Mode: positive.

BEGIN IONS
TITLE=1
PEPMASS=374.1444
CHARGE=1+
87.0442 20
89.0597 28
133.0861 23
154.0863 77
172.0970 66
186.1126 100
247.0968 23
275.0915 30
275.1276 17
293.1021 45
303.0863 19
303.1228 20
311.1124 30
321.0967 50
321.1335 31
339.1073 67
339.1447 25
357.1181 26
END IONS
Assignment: Composition C16H24NO9+; not identified further. (p = 1.00). Retention 186 s.
Annotated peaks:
- 87.0442: C4H7O2+
- 89.0597: C4H9O2+
- 133.0861: C6H13O3+
- 154.0863: C8H12NO2+
- 172.0970: C8H14NO3+
- 186.1126: C9H16NO3+
- 247.0968: C14H15O4+
- 275.0915: C15H15O5+ (loss of CH9NO4)
- 293.1021: C15H17O6+ (loss of CH7NO3)
- 303.0863: C16H15O6+ (loss of H9NO3)
- 311.1124: C15H19O7+ (loss of CH5NO2)
- 321.0967: C16H17O7+ (loss of 2 H2O + NH3)
- 339.1073: C16H19O8+ (loss of H2O + NH3)
- 357.1181: C16H21O9+ (loss of NH3)

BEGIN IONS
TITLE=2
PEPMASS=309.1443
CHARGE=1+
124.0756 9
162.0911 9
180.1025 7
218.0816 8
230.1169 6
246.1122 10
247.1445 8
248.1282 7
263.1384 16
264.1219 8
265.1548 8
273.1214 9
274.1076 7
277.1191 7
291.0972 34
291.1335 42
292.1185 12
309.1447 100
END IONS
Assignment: Composition C15H21N2O5+; not identified further. (p = 0.99). Retention 185 s.
Annotated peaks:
- 124.0756: C7H10NO+
- 162.0911: C10H12NO+
- 180.1025: C10H14NO2+
- 218.0816: C12H12NO3+ (loss of C3H9NO2)
- 230.1169: C14H16NO2+ (loss of CH5NO3)
- 246.1122: C14H16NO3+ (loss of CH5NO2)
- 247.1445: C14H19N2O2+ (loss of CH2O3)
- 248.1282: C14H18NO3+ (loss of CH3NO2)
- 263.1384: C14H19N2O3+ (loss of CH2O2)
- 265.1548: C14H21N2O3+ (loss of CO2)
- 274.1076: C15H16NO4+ (loss of H2O + NH3)
- 277.1191: C14H17N2O4+ (loss of CH4O)
- 291.1335: C15H19N2O4+ (loss of H2O)
- 292.1185: C15H18NO5+ (loss of NH3)
- 309.1447: C15H21N2O5+ (precursor)

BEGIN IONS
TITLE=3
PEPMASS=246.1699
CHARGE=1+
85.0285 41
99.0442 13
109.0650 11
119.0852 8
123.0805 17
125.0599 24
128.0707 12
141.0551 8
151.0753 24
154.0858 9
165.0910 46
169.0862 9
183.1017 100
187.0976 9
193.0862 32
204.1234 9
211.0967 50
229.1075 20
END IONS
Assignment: Composition C12H24NO4+; not identified further. (p = 0.97). Retention 186 s.
Annotated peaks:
- 85.0285: C4H5O2+
- 99.0442: C5H7O2+
- 109.0650: C7H9O+
- 119.0852: C9H11+
- 123.0805: C8H11O+
- 125.0599: C7H9O2+
- 151.0753: C9H11O2+ (loss of C3H13NO2)
- 165.0910: C10H13O2+ (loss of C2H11NO2)
- 169.0862: C9H13O3+ (loss of C3H11NO)
- 183.1017: C10H15O3+ (loss of C2H9NO)
- 204.1234: C9H18NO4+ (loss of C3H6)

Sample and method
Source given for the study: environmental samples
MS platform: Q Exactive
Study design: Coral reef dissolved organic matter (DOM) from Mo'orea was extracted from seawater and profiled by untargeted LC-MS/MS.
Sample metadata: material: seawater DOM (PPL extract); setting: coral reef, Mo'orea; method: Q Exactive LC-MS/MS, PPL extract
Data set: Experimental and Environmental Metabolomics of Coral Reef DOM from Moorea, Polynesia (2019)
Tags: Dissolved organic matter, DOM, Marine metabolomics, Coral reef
